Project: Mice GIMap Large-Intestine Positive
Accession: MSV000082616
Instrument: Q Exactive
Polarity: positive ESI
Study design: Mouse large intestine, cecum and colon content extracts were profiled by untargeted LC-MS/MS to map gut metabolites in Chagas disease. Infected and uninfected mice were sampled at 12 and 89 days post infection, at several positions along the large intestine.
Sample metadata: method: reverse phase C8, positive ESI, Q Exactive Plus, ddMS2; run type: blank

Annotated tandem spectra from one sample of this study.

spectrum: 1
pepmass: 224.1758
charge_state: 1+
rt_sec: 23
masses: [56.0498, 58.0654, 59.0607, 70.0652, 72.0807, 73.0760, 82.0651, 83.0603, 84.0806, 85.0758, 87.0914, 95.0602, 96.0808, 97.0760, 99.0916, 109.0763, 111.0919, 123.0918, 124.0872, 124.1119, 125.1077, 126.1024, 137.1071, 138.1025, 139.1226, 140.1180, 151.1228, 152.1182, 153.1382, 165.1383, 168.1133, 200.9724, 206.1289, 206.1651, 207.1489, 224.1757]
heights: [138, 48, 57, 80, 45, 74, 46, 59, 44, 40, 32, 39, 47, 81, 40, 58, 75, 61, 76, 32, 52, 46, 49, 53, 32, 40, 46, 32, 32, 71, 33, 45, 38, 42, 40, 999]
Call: Best ion formula, uncertain: C12H22N3O+.
Fragment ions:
- m/z 224.1757 C12H22N3O+ (precursor)
- m/z 207.1489 C12H19N2O+ loss of NH3
- m/z 206.1651 C12H20N3+ loss of H2O
- m/z 168.1133 C8H14N3O+ loss of C4H8
- m/z 165.1383 C10H17N2+ loss of C2H5NO
- m/z 153.1382 C9H17N2+ loss of C3H5NO
- m/z 152.1182 C8H14N3+ loss of C4H8O
- m/z 151.1228 C9H15N2+ loss of C3H7NO
- m/z 140.1180 C7H14N3+ loss of C5H8O
- m/z 139.1226 C8H15N2+ loss of C4H7NO
- m/z 138.1025 C7H12N3+ loss of C5H10O
- m/z 137.1071 C8H13N2+ loss of C4H9NO
- m/z 126.1024 C6H12N3+ loss of C6H10O
- m/z 125.1077 C7H13N2+ loss of C5H9NO
- m/z 124.1119 C8H14N+
- m/z 124.0872 C6H10N3+
- m/z 123.0918 C7H11N2+
- m/z 111.0919 C6H11N2+
- m/z 109.0763 C6H9N2+
- m/z 99.0916 C5H11N2+
- m/z 97.0760 C5H9N2+
- m/z 96.0808 C6H10N+
- m/z 95.0602 C5H7N2+
- m/z 87.0914 C4H11N2+
- m/z 85.0758 C4H9N2+
- m/z 84.0806 C5H10N+
- m/z 83.0603 C4H7N2+
- m/z 82.0651 C5H8N+
- m/z 73.0760 C3H9N2+
- m/z 72.0807 C4H10N+
- m/z 70.0652 C4H8N+
- m/z 59.0607 C2H7N2+
- m/z 58.0654 C3H8N+
- m/z 56.0498 C3H6N+

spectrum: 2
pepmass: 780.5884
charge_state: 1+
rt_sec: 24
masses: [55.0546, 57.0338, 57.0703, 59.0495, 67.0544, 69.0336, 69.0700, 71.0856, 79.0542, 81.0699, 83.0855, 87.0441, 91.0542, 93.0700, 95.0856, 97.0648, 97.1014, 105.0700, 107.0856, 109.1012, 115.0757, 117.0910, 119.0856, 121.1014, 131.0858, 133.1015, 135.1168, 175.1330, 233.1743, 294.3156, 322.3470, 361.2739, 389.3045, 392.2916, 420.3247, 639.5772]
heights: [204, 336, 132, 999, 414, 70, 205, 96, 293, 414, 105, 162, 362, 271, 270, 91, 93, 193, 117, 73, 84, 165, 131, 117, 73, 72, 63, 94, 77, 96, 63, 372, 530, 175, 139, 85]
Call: Lipid PE O-40:5 (C45H82NO7P, [M+H]+); chains and positions are not fixed.
Fragment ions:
- m/z 392.2916 C20H43NO4P+
- m/z 389.3045 C25H41O3+
- m/z 361.2739 C23H37O3+
- m/z 322.3470 C22H44N+
- m/z 294.3156 C20H40N+
- m/z 233.1743 C12H25O4+
- m/z 175.1330 C9H19O3+
- m/z 135.1168 C10H15+
- m/z 133.1015 C10H13+
- m/z 131.0858 C10H11+
- m/z 121.1014 C9H13+
- m/z 119.0856 C9H11+
- m/z 117.0910 C6H13O2+
- m/z 115.0757 C6H11O2+
- m/z 109.1012 C8H13+
- m/z 107.0856 C8H11+
- m/z 105.0700 C8H9+
- m/z 97.1014 C7H13+
- m/z 97.0648 C6H9O+
- m/z 95.0856 C7H11+
- m/z 93.0700 C7H9+
- m/z 91.0542 C7H7+
- m/z 87.0441 C4H7O2+
- m/z 83.0855 C6H11+
- m/z 81.0699 C6H9+
- m/z 79.0542 C6H7+
- m/z 71.0856 C5H11+
- m/z 69.0700 C5H9+
- m/z 69.0336 C4H5O+
- m/z 67.0544 C5H7+
- m/z 59.0495 C3H7O+
- m/z 57.0703 C4H9+
- m/z 57.0338 C3H5O+
- m/z 55.0546 C4H7+

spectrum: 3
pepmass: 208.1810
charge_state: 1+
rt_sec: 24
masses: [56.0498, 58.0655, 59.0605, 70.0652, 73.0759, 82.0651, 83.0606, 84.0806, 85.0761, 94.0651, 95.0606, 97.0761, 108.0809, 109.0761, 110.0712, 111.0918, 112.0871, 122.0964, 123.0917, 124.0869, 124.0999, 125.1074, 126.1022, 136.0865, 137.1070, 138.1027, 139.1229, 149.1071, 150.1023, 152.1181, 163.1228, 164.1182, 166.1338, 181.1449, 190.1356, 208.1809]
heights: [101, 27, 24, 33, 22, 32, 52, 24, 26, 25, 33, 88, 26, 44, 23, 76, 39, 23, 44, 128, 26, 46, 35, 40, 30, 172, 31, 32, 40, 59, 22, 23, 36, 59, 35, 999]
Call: Best ion formula, uncertain: C12H22N3+.
Fragment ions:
- m/z 208.1809 C12H22N3+ (precursor)
- m/z 166.1338 C9H16N3+ loss of C3H6
- m/z 164.1182 C9H14N3+ loss of C3H8
- m/z 163.1228 C10H15N2+ loss of C2H7N
- m/z 152.1181 C8H14N3+ loss of C4H8
- m/z 150.1023 C8H12N3+ loss of C4H10
- m/z 149.1071 C9H13N2+ loss of C3H9N
- m/z 139.1229 C8H15N2+ loss of C4H7N
- m/z 138.1027 C7H12N3+ loss of C5H10
- m/z 137.1070 C8H13N2+ loss of C4H9N
- m/z 136.0865 C7H10N3+ loss of C5H12
- m/z 126.1022 C6H12N3+ loss of C6H10
- m/z 125.1074 C7H13N2+ loss of C5H9N
- m/z 124.0869 C6H10N3+ loss of C6H12
- m/z 123.0917 C7H11N2+ loss of C5H11N
- m/z 122.0964 C8H12N+ loss of C4H10N2
- m/z 112.0871 C5H10N3+ loss of C7H12
- m/z 111.0918 C6H11N2+ loss of C6H11N
- m/z 110.0712 C5H8N3+ loss of C7H14
- m/z 109.0761 C6H9N2+ loss of C6H13N
- m/z 108.0809 C7H10N+
- m/z 97.0761 C5H9N2+
- m/z 95.0606 C5H7N2+
- m/z 94.0651 C6H8N+
- m/z 85.0761 C4H9N2+
- m/z 84.0806 C5H10N+
- m/z 83.0606 C4H7N2+
- m/z 82.0651 C5H8N+
- m/z 73.0759 C3H9N2+
- m/z 70.0652 C4H8N+
- m/z 59.0605 C2H7N2+
- m/z 58.0655 C3H8N+
- m/z 56.0498 C3H6N+

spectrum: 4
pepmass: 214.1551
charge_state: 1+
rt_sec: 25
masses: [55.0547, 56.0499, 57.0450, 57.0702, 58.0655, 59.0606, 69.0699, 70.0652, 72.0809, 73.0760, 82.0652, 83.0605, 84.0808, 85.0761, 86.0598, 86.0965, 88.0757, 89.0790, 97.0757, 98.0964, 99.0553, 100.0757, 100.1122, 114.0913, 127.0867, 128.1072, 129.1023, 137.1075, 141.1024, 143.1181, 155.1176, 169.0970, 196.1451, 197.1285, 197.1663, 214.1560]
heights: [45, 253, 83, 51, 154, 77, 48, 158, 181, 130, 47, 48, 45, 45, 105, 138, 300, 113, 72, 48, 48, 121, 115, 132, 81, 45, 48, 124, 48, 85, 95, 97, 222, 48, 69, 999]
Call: Best ion formula, uncertain: C10H20N3O2+.
Fragment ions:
- m/z 214.1560 C10H20N3O2+ (precursor)
- m/z 197.1285 C10H17N2O2+ loss of NH3
- m/z 196.1451 C10H18N3O+ loss of H2O
- m/z 169.0970 C8H13N2O2+ loss of C2H7N
- m/z 155.1176 C8H15N2O+ loss of C2H5NO
- m/z 143.1181 C7H15N2O+ loss of C3H5NO
- m/z 141.1024 C7H13N2O+ loss of C3H7NO
- m/z 137.1075 C8H13N2+ loss of C2H7NO2
- m/z 129.1023 C6H13N2O+ loss of C4H7NO
- m/z 128.1072 C7H14NO+ loss of C3H6N2O
- m/z 127.0867 C6H11N2O+ loss of C4H9NO
- m/z 114.0913 C6H12NO+
- m/z 100.1122 C6H14N+
- m/z 100.0757 C5H10NO+
- m/z 99.0553 C4H7N2O+
- m/z 98.0964 C6H12N+
- m/z 97.0757 C5H9N2+
- m/z 88.0757 C4H10NO+
- m/z 86.0965 C5H12N+
- m/z 86.0598 C4H8NO+
- m/z 85.0761 C4H9N2+
- m/z 84.0808 C5H10N+
- m/z 83.0605 C4H7N2+
- m/z 82.0652 C5H8N+
- m/z 73.0760 C3H9N2+
- m/z 72.0809 C4H10N+
- m/z 70.0652 C4H8N+
- m/z 69.0699 C5H9+
- m/z 59.0606 C2H7N2+
- m/z 58.0655 C3H8N+
- m/z 57.0702 C4H9+
- m/z 57.0450 C2H5N2+
- m/z 56.0499 C3H6N+
- m/z 55.0547 C4H7+

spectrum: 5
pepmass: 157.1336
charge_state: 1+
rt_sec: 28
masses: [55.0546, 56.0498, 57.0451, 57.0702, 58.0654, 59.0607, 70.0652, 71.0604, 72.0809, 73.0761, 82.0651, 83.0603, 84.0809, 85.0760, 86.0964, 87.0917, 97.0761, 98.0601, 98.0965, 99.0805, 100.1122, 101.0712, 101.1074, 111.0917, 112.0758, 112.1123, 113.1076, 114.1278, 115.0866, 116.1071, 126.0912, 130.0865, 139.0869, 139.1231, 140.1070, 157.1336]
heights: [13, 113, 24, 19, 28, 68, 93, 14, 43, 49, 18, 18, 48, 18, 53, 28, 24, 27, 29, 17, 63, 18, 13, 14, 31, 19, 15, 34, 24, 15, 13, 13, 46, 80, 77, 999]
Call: Likely formula C8H16N2O ([M+H]+, ion C8H17N2O+).
Fragment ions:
- m/z 157.1336 C8H17N2O+ (precursor)
- m/z 140.1070 C8H14NO+ loss of NH3
- m/z 139.1231 C8H15N2+ loss of H2O
- m/z 126.0912 C7H12NO+ loss of CH5N
- m/z 116.1071 C6H14NO+ loss of C2H3N
- m/z 115.0866 C5H11N2O+ loss of C3H6
- m/z 114.1278 C7H16N+ loss of HNCO
- m/z 113.1076 C6H13N2+ loss of C2H4O
- m/z 112.1123 C7H14N+ loss of CH3NO
- m/z 112.0758 C6H10NO+ loss of C2H7N
- m/z 111.0917 C6H11N2+ loss of C2H6O
- m/z 101.1074 C5H13N2+ loss of C3H4O
- m/z 101.0712 C4H9N2O+ loss of C4H8
- m/z 100.1122 C6H14N+ loss of C2H3NO
- m/z 99.0805 C6H11O+ loss of C2H6N2
- m/z 98.0965 C6H12N+ loss of C2H5NO
- m/z 98.0601 C5H8NO+ loss of C3H9N
- m/z 97.0761 C5H9N2+ loss of C3H8O
- m/z 87.0917 C4H11N2+ loss of C4H6O
- m/z 86.0964 C5H12N+ loss of C3H5NO
- m/z 85.0760 C4H9N2+ loss of C4H8O
- m/z 84.0809 C5H10N+ loss of C3H7NO
- m/z 83.0603 C4H7N2+ loss of C4H10O
- m/z 82.0651 C5H8N+ loss of C3H9NO
- m/z 73.0761 C3H9N2+ loss of C5H8O
- m/z 72.0809 C4H10N+ loss of C4H7NO
- m/z 71.0604 C3H7N2+ loss of C5H10O
- m/z 70.0652 C4H8N+ loss of C4H9NO
- m/z 59.0607 C2H7N2+ loss of C6H10O
- m/z 58.0654 C3H8N+ loss of C5H9NO
- m/z 57.0702 C4H9+
- m/z 57.0451 C2H5N2+
- m/z 56.0498 C3H6N+
- m/z 55.0546 C4H7+
